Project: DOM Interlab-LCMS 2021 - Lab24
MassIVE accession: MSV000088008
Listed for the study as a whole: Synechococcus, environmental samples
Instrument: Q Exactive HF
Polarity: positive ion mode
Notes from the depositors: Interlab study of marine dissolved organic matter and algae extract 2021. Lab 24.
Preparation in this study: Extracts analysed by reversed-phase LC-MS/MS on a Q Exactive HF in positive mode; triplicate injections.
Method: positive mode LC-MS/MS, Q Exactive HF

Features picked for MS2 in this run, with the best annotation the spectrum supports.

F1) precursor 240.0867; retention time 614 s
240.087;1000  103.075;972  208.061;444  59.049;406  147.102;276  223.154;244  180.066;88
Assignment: The ion is C11H14NO5+. Estimated probability 0.99.
Annotated peaks: 59.049 C3H7O+ (C8H7NO4 lost) | 103.075 C5H11O2+ (C6H3NO3 lost) | 180.066 C9H10NO3+ (C2H4O2 lost) | 208.061 C10H10NO4+ (CH4O lost) | 240.087 C11H14NO5+ precursor

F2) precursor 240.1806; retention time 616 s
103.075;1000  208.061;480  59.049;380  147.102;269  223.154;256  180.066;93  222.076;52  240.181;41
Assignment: Best structure, with high confidence: Tetraglyme, COCCOCCOCCOCCOC (C10H22O5, [M+NH4]+). Class: Organooxygen compounds. Estimated probability 0.91.
Annotated peaks: 59.049 C3H7O+ (C7H19NO4 lost) | 103.075 C5H11O2+ from *CCOCCOC | 147.102 C7H15O3+ from *CCOCCOCCOC | 223.154 C10H23O5+ (NH3 lost) | 240.181 C10H26NO5+ precursor
Chance of each structure for C10H22O5 [M+NH4]+: Tetraglyme, COCCOCCOCCOCCOC, p=0.91 | none of these, p=0.09

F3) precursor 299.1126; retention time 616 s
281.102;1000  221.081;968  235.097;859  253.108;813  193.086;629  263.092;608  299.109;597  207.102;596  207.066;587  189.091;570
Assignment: C14H19O7+; most likely C14H18O7 as [M+H]+. No structure assigned. Estimated probability 0.86.
Annotated peaks: 189.091 C12H13O2+ (C2H6O5 lost) | 193.086 C11H13O3+ (C3H6O4 lost) | 207.066 C11H11O4+ (C3H8O3 lost) | 207.102 C12H15O3+ (C2H4O4 lost) | 221.081 C12H13O4+ (C2H6O3 lost) | 235.097 C13H15O4+ (CH2O2 + H2O lost) | 253.108 C13H17O5+ (CH2O2 lost) | 263.092 C14H15O5+ (2 H2O lost) | 281.102 C14H17O6+ (H2O lost)

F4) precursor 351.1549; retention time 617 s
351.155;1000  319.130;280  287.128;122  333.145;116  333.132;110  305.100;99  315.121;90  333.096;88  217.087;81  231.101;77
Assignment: The ion is C17H23N2O6+. Estimated probability 0.99.
Annotated peaks: 217.087 C13H13O3+ (C4H10N2O3 lost) | 231.101 C14H15O3+ (C3H8N2O3 lost) | 319.130 C16H19N2O5+ (CH4O lost) | 333.145 C17H21N2O5+ (H2O lost) | 351.155 C17H23N2O6+ precursor

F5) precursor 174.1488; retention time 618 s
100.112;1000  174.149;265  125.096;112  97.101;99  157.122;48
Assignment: C9H20NO2+; most likely C9H19NO2 as [M+H]+. No structure assigned. Estimated probability 0.98.
Annotated peaks: 97.101 C7H13+ (C2H7NO2 lost) | 100.112 C6H14N+ (C3H6O2 lost) | 125.096 C8H13O+ (CH7NO lost) | 157.122 C9H17O2+ (NH3 lost) | 174.149 C9H20NO2+ precursor

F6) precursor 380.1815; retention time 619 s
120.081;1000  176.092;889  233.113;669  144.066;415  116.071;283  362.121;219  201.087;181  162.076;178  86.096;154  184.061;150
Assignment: C18H26N3O6+; most likely C18H25N3O6 as [M+H]+. No structure assigned. Estimated probability 0.99.
Annotated peaks: 86.096 C5H12N+ | 116.071 C5H10NO2+ | 120.081 C8H10N+ | 144.066 C6H10NO3+ | 162.076 C6H12NO4+ | 176.092 C7H14NO4+ | 184.061 C8H10NO4+ (C10H16N2O2 lost) | 201.087 C8H13N2O4+ (C10H13NO2 lost) | 233.113 C9H17N2O5+ (C9H9NO lost)

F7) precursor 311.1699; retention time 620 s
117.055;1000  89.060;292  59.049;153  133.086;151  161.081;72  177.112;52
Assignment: The ion is C13H27O8+. Class: Carboxylic acids and derivatives. Estimated probability 1.00.
Annotated peaks: 59.049 C3H7O+ | 89.060 C4H9O2+ | 117.055 C5H9O3+ (C8H18O5 lost) | 133.086 C6H13O3+ (C7H14O5 lost) | 161.081 C7H13O4+ (C6H14O4 lost) | 177.112 C8H17O4+ (C5H10O4 lost)

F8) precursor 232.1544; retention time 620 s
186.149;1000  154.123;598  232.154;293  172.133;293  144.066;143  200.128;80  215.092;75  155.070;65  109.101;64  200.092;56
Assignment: The ion is C11H22NO4+. Class: Carboxylic acids and derivatives. Estimated probability 1.00.
Annotated peaks: 109.101 C8H13+ (C3H9NO4 lost) | 144.066 C6H10NO3+ (C5H12O lost) | 154.123 C9H16NO+ (C2H6O3 lost) | 155.070 C8H11O3+ (C3H11NO lost) | 172.133 C9H18NO2+ (C2H4O2 lost) | 186.149 C10H20NO2+ (CH2O2 lost) | 200.128 C10H18NO3+ (CH4O lost) | 232.154 C11H22NO4+ precursor

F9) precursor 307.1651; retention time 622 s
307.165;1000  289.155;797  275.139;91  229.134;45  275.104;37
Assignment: C16H23N2O4+; most likely C16H22N2O4 as [M+H]+. No structure assigned. Estimated probability 0.88.
Annotated peaks: 229.134 C14H17N2O+ (C2H6O3 lost) | 275.139 C15H19N2O3+ (CH4O lost) | 289.155 C16H21N2O3+ (H2O lost) | 307.165 C16H23N2O4+ precursor

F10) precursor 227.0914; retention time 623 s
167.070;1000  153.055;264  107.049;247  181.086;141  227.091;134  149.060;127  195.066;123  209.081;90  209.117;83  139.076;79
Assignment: The ion is C11H15O5+. Estimated probability 1.00.
Annotated peaks: 107.049 C7H7O+ (C4H8O4 lost) | 139.076 C8H11O2+ (C3H4O3 lost) | 149.060 C9H9O2+ (C2H6O3 lost) | 153.055 C8H9O3+ (C3H6O2 lost) | 167.070 C9H11O3+ (C2H4O2 lost) | 181.086 C10H13O3+ (CH2O2 lost) | 195.066 C10H11O4+ (CH4O lost) | 209.081 C11H13O4+ (H2O lost) | 227.091 C11H15O5+ precursor

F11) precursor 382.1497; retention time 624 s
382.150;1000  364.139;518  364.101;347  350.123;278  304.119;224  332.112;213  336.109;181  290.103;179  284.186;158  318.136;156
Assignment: The ion is C18H24NO8+. Estimated probability 0.99.
Annotated peaks: 290.103 C15H16NO5+ (C3H8O3 lost) | 304.119 C16H18NO5+ (C2H6O3 lost) | 332.112 C17H18NO6+ (CH6O2 lost) | 336.109 C16H18NO7+ (C2H6O lost) | 364.139 C18H22NO7+ (H2O lost) | 382.150 C18H24NO8+ precursor

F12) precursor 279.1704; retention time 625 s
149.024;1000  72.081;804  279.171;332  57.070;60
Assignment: The ion is C15H23N2O3+. Estimated probability 0.91.
Annotated peaks: 57.070 C4H9+ | 72.081 C4H10N+ | 149.024 C8H5O3+ (C7H18N2 lost) | 279.171 C15H23N2O3+ precursor

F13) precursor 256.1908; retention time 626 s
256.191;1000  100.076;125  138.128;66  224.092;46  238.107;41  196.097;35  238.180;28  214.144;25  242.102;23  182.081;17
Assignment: The ion is C14H26NO3+. Estimated probability 0.99.
Annotated peaks: 100.076 C5H10NO+ (C9H16O2 lost) | 138.128 C9H16N+ (C5H10O3 lost) | 214.144 C11H20NO3+ (C3H6 lost) | 238.180 C14H24NO2+ (H2O lost) | 256.191 C14H26NO3+ precursor

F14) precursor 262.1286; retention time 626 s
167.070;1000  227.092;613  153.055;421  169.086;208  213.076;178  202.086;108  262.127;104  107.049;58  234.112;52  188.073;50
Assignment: C11H20NO6+; most likely C11H16O6 as [M+NH4]+. No structure assigned. Estimated probability 0.96.
Annotated peaks: 107.049 C7H7O+ (C4H13NO5 lost) | 153.055 C8H9O3+ (C3H11NO3 lost) | 167.070 C9H11O3+ (C2H9NO3 lost) | 169.086 C9H13O3+ (C2H7NO3 lost) | 213.076 C10H13O5+ (CH7NO lost) | 227.092 C11H15O5+ (H2O + NH3 lost) | 262.127 C11H20NO6+ precursor

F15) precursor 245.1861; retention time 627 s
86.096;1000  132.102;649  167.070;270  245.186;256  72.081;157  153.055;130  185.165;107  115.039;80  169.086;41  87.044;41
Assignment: C12H25N2O3+; most likely C12H24N2O3 as [M+H]+. No structure assigned. Class: Carboxylic acids and derivatives. Estimated probability 0.91.
Annotated peaks: 72.081 C4H10N+ (C8H15NO3 lost) | 86.096 C5H12N+ (C7H13NO3 lost) | 87.044 C4H7O2+ (C8H18N2O lost) | 115.039 C5H7O3+ (C7H18N2 lost) | 132.102 C6H14NO2+ (C6H11NO lost) | 185.165 C10H21N2O+ (C2H4O2 lost) | 245.186 C12H25N2O3+ precursor
Chance of each structure for C12H24N2O3 [M+H]+: H-Leu-Ile-OH, CCC(C)C(NC(=O)C(N)CC(C)C)C(=O)O, p=0.13 | none of these, p=0.87

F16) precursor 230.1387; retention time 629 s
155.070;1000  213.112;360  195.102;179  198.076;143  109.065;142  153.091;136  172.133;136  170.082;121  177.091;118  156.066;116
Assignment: The ion is C11H20NO4+. Estimated probability 1.00.
Annotated peaks: 109.065 C7H9O+ (C4H11NO3 lost) | 153.091 C9H13O2+ (C2H7NO2 lost) | 155.070 C8H11O3+ (C3H9NO lost) | 156.066 C7H10NO3+ (C4H10O lost) | 170.082 C8H12NO3+ (C3H8O lost) | 172.133 C9H18NO2+ (C2H2O2 lost) | 177.091 C11H13O2+ (2 H2O + NH3 lost) | 195.102 C11H15O3+ (H2O + NH3 lost) | 213.112 C11H17O4+ (NH3 lost)

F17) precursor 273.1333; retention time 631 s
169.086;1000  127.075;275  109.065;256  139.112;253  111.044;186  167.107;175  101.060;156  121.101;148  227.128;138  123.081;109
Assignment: C13H21O6+; most likely C13H20O6 as [M+H]+. No structure assigned. Estimated probability 0.88.
Annotated peaks: 101.060 C5H9O2+ (C8H12O4 lost) | 109.065 C7H9O+ (C6H12O5 lost) | 111.044 C6H7O2+ (C7H14O4 lost) | 121.101 C9H13+ (C4H8O6 lost) | 123.081 C8H11O+ (C5H10O5 lost) | 127.075 C7H11O2+ (C6H10O4 lost) | 139.112 C9H15O+ (C4H6O5 lost) | 167.107 C10H15O2+ (C3H6O4 lost) | 169.086 C9H13O3+ (C4H8O3 lost) | 227.128 C12H19O4+ (CH2O2 lost)

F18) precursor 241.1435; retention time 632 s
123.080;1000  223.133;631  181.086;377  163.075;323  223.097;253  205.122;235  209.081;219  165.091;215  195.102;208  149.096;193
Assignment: C13H21O4+; most likely C13H20O4 as [M+H]+. No structure assigned. Estimated probability 0.95.
Annotated peaks: 123.080 C8H11O+ (C5H10O3 lost) | 149.096 C10H13O+ (C3H8O3 lost) | 163.075 C10H11O2+ (C3H10O2 lost) | 165.091 C10H13O2+ (C3H8O2 lost) | 181.086 C10H13O3+ (C3H8O lost) | 195.102 C11H15O3+ (C2H6O lost) | 205.122 C13H17O2+ (2 H2O lost) | 223.133 C13H19O3+ (H2O lost)

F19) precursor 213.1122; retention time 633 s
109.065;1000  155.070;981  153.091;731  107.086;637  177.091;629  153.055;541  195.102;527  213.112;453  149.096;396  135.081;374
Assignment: The ion is C11H17O4+. Estimated probability 1.00.
Annotated peaks: 107.086 C8H11+ (C3H6O4 lost) | 109.065 C7H9O+ (C4H8O3 lost) | 135.081 C9H11O+ (C2H6O3 lost) | 149.096 C10H13O+ (CH2O2 + H2O lost) | 153.055 C8H9O3+ (C3H8O lost) | 153.091 C9H13O2+ (C2H4O2 lost) | 155.070 C8H11O3+ (C3H6O lost) | 177.091 C11H13O2+ (2 H2O lost) | 195.102 C11H15O3+ (H2O lost) | 213.112 C11H17O4+ precursor

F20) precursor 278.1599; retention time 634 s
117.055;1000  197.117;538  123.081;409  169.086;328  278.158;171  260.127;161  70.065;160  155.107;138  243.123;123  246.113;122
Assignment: C12H24NO6+; most likely C12H20O6 as [M+NH4]+. No structure assigned. Estimated probability 0.93.
Annotated peaks: 117.055 C5H9O3+ (C7H15NO3 lost) | 123.081 C8H11O+ (C4H13NO5 lost) | 155.107 C9H15O2+ (C3H9NO4 lost) | 169.086 C9H13O3+ (C3H11NO3 lost) | 197.117 C11H17O3+ (CH7NO3 lost) | 243.123 C12H19O5+ (H2O + NH3 lost) | 278.158 C12H24NO6+ precursor

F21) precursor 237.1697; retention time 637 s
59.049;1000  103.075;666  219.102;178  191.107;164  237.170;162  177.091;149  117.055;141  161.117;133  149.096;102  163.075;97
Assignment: C11H25O5+; most likely C11H24O5 as [M+H]+. No structure assigned. Class: Organooxygen compounds. Estimated probability 0.99.
Annotated peaks: 59.049 C3H7O+ (C8H18O4 lost) | 103.075 C5H11O2+ (C6H14O3 lost) | 117.055 C5H9O3+ (C6H16O2 lost) | 149.096 C10H13O+ (CH12O4 lost) | 161.117 C8H17O3+ (C3H8O2 lost) | 237.170 C11H25O5+ precursor

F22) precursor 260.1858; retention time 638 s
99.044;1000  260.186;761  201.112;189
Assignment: The ion is C13H26NO4+. Estimated probability 1.00.
Annotated peaks: 99.044 C5H7O2+ (C8H19NO2 lost) | 201.112 C10H17O4+ (C3H9N lost) | 260.186 C13H26NO4+ precursor
Chance of each structure for C13H26NO4 [M]+: [4-carboxy-3-(3-methylbutanoyloxy)butyl]-trimethylazanium, CC(C)CC(=O)OC(CC[N+](C)(C)C)CC(=O)O, p=0.09 | (4-carboxy-3-pentanoyloxybutyl)-trimethylazanium, CCCCC(=O)OC(CC[N+](C)(C)C)CC(=O)O, p=0.05 | none of these, p=0.86

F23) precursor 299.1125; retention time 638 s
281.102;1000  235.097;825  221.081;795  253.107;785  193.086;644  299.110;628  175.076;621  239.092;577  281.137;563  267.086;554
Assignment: C14H19O7+; most likely C14H18O7 as [M+H]+. No structure assigned. Estimated probability 0.86.
Annotated peaks: 175.076 C11H11O2+ (C3H8O5 lost) | 193.086 C11H13O3+ (C3H6O4 lost) | 221.081 C12H13O4+ (C2H6O3 lost) | 235.097 C13H15O4+ (CH2O2 + H2O lost) | 239.092 C12H15O5+ (C2H4O2 lost) | 253.107 C13H17O5+ (CH2O2 lost) | 267.086 C13H15O6+ (CH4O lost) | 281.102 C14H17O6+ (H2O lost) | 299.110 C14H19O7+ precursor

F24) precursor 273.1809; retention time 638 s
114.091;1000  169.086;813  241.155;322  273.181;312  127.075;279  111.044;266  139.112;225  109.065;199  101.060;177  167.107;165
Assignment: C13H25N2O4+; most likely C13H24N2O4 as [M+H]+. No structure assigned. Class: Fatty Acyls. Estimated probability 0.96.
Annotated peaks: 101.060 C5H9O2+ (C8H16N2O2 lost) | 109.065 C7H9O+ (C6H16N2O3 lost) | 111.044 C6H7O2+ (C7H18N2O2 lost) | 114.091 C6H12NO+ (C7H13NO3 lost) | 127.075 C7H11O2+ (C6H14N2O2 lost) | 139.112 C9H15O+ (C4H10N2O3 lost) | 167.107 C10H15O2+ (C3H10N2O2 lost) | 169.086 C9H13O3+ (C4H12N2O lost) | 241.155 C12H21N2O3+ (CH4O lost) | 273.181 C13H25N2O4+ precursor

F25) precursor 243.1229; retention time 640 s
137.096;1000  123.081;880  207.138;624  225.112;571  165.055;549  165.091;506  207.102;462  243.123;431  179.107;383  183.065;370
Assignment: C12H19O5+; most likely C12H18O5 as [M+H]+. No structure assigned. Estimated probability 0.92.
Annotated peaks: 123.081 C8H11O+ (C4H8O4 lost) | 137.096 C9H13O+ (C3H6O4 lost) | 165.055 C9H9O3+ (C3H10O2 lost) | 165.091 C10H13O2+ (C2H6O3 lost) | 179.107 C11H15O2+ (CH2O2 + H2O lost) | 183.065 C9H11O4+ (C3H8O lost) | 207.102 C12H15O3+ (2 H2O lost) | 225.112 C12H17O4+ (H2O lost) | 243.123 C12H19O5+ precursor

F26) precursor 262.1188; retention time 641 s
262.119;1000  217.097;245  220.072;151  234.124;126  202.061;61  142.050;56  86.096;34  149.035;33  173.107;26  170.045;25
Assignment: Imazapyr, C13H15N3O3, [M+H]+, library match (level 2). SMILES CC(C)C1(C)N=C(c2ncccc2C(=O)O)NC1=O.
Annotated peaks: 86.096 C5H12N+ (C8H4N2O3 lost) | 149.035 C7H5N2O2+ (C6H11NO lost) | 173.107 C11H13N2+ (C2H3NO3 lost) | 202.061 C10H8N3O2+ (C3H8O lost) | 217.097 C12H13N2O2+ (CH3NO lost) | 220.072 C10H10N3O3+ (C3H6 lost) | 234.124 C12H16N3O2+ (CO lost) | 262.119 C13H16N3O3+ precursor

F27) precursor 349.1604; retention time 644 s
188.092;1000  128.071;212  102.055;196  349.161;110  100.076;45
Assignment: C14H25N2O8+; most likely C14H24N2O8 as [M+H]+. No structure assigned. Class: Carboxylic acids and derivatives. Estimated probability 0.98.
Annotated peaks: 100.076 C5H10NO+ | 102.055 C4H8NO2+ | 128.071 C6H10NO2+ | 188.092 C8H14NO4+ (C6H11NO4 lost) | 349.161 C14H25N2O8+ precursor
Chance of each structure for C14H24N2O8 [M+H]+: O=C(O)CCN(CCC(=O)O)CCN(CCC(=O)O)CCC(=O)O, p=0.30 | COC(=O)CN(CCN(CC(=O)OC)CC(=O)OC)CC(=O)OC, p=0.27 | none of these, p=0.43

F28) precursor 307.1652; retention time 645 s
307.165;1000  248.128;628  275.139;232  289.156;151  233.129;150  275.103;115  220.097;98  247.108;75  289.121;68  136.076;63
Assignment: C16H23N2O4+; most likely C16H22N2O4 as [M+H]+. No structure assigned. Estimated probability 0.80.
Annotated peaks: 136.076 C8H10NO+ (C8H13NO3 lost) | 220.097 C12H14NO3+ (C4H9NO lost) | 233.129 C13H17N2O2+ (C3H6O2 lost) | 247.108 C13H15N2O3+ (C3H8O lost) | 248.128 C14H18NO3+ (C2H5NO lost) | 275.139 C15H19N2O3+ (CH4O lost) | 307.165 C16H23N2O4+ precursor

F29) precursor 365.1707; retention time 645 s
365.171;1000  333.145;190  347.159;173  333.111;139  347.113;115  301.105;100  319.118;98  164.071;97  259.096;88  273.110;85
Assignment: The ion is C18H25N2O6+. This ion alone may not settle the call. Estimated probability 0.96.
Annotated peaks: 164.071 C9H10NO2+ | 319.118 C17H19O6+ (CH6N2 lost) | 333.145 C17H21N2O5+ (CH4O lost) | 347.159 C18H23N2O5+ (H2O lost) | 365.171 C18H25N2O6+ precursor

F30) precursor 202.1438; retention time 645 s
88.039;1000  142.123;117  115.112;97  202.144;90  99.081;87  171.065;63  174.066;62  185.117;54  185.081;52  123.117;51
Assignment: C10H20NO3+; most likely C10H19NO3 as [M+H]+. No structure assigned. Estimated probability 0.99.
Annotated peaks: 88.039 C3H6NO2+ (C7H14O lost) | 99.081 C6H11O+ (C4H9NO2 lost) | 115.112 C7H15O+ (C3H5NO2 lost) | 123.117 C9H15+ (CH5NO3 lost) | 142.123 C8H16NO+ (C2H4O2 lost) | 185.117 C10H17O3+ (NH3 lost) | 202.144 C10H20NO3+ precursor

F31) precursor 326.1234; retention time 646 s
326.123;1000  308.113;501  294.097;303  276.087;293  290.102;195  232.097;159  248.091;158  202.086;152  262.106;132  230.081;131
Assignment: C15H20NO7+; most likely C15H19NO7 as [M+H]+. No structure assigned. Estimated probability 0.84.
Annotated peaks: 202.086 C12H12NO2+ (C3H8O5 lost) | 230.081 C13H12NO3+ (C2H8O4 lost) | 232.097 C13H14NO3+ (C2H6O4 lost) | 248.091 C13H14NO4+ (C2H6O3 lost) | 276.087 C14H14NO5+ (CH6O2 lost) | 290.102 C15H16NO5+ (2 H2O lost) | 294.097 C14H16NO6+ (CH4O lost) | 308.113 C15H18NO6+ (H2O lost) | 326.123 C15H20NO7+ precursor

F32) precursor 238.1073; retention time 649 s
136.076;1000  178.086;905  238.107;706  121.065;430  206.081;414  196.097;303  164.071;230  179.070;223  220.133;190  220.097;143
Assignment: C12H16NO4+; most likely C12H15NO4 as [M+H]+. No structure assigned. Estimated probability 0.85.
Annotated peaks: 121.065 C8H9O+ (C4H7NO3 lost) | 136.076 C8H10NO+ (C4H6O3 lost) | 164.071 C9H10NO2+ (C3H6O2 lost) | 178.086 C10H12NO2+ (C2H4O2 lost) | 179.070 C10H11O3+ (C2H5NO lost) | 196.097 C10H14NO3+ (C2H2O lost) | 206.081 C11H12NO3+ (CH4O lost) | 220.097 C12H14NO3+ (H2O lost) | 238.107 C12H16NO4+ precursor

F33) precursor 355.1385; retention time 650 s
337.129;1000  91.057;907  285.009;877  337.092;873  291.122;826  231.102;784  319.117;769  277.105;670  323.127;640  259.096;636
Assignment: C17H23O8+; most likely C17H22O8 as [M+H]+. No structure assigned. Estimated probability 0.91.
Annotated peaks: 231.102 C14H15O3+ (C3H8O5 lost) | 259.096 C15H15O4+ (C2H8O4 lost) | 337.129 C17H21O7+ (H2O lost)

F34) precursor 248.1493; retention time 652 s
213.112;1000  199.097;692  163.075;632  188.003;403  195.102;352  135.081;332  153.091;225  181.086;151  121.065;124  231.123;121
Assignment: C11H22NO5+; most likely C11H18O5 as [M+NH4]+. No structure assigned. Estimated probability 0.99.
Annotated peaks: 121.065 C8H9O+ (C3H13NO4 lost) | 135.081 C9H11O+ (C2H11NO4 lost) | 153.091 C9H13O2+ (C2H9NO3 lost) | 163.075 C10H11O2+ (CH11NO3 lost) | 181.086 C10H13O3+ (CH9NO2 lost) | 195.102 C11H15O3+ (2 H2O + NH3 lost) | 199.097 C10H15O4+ (CH7NO lost) | 213.112 C11H17O4+ (H2O + NH3 lost) | 231.123 C11H19O5+ (NH3 lost)

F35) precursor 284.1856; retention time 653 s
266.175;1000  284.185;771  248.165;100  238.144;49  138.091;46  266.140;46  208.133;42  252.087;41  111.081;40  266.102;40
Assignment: The ion is C15H26NO4+. Estimated probability 1.00.
Annotated peaks: 111.081 C7H11O+ (C8H15NO3 lost) | 138.091 C8H12NO+ (C7H14O3 lost) | 208.133 C12H18NO2+ (C3H8O2 lost) | 238.144 C13H20NO3+ (C2H6O lost) | 248.165 C15H22NO2+ (2 H2O lost) | 266.175 C15H24NO3+ (H2O lost) | 284.185 C15H26NO4+ precursor

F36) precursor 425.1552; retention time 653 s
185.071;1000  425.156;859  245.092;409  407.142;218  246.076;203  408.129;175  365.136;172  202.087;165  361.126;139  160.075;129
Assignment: C19H25N2O9+; most likely C19H24N2O9 as [M+H]+. No structure assigned. Estimated probability 0.71.
Annotated peaks: 160.075 C10H10NO+ | 185.071 C11H9N2O+ | 202.087 C12H12NO2+ | 245.092 C13H13N2O3+ (C6H12O6 lost) | 246.076 C13H12NO4+ (C6H13NO5 lost) | 408.129 C19H22NO9+ (NH3 lost) | 425.156 C19H25N2O9+ precursor

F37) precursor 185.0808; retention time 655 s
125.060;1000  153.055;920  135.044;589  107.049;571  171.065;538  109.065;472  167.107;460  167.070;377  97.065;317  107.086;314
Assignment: The ion is C9H13O4+. Estimated probability 1.00.
Annotated peaks: 97.065 C6H9O+ (C3H4O3 lost) | 107.049 C7H7O+ (C2H6O3 lost) | 107.086 C8H11+ (CH2O4 lost) | 109.065 C7H9O+ (C2H4O3 lost) | 125.060 C7H9O2+ (C2H4O2 lost) | 135.044 C8H7O2+ (CH6O2 lost) | 153.055 C8H9O3+ (CH4O lost) | 167.070 C9H11O3+ (H2O lost) | 171.065 C8H11O4+ (CH2 lost)

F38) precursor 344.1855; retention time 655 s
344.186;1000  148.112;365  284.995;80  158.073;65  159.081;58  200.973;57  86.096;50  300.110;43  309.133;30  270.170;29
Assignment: The ion is C20H26NO4+. Estimated probability 0.91.
Annotated peaks: 86.096 C5H12N+ | 148.112 C10H14N+ (C10H12O4 lost) | 158.073 C11H10O+• | 159.081 C11H11O+ (C9H15NO3 lost) | 344.186 C20H26NO4+ precursor
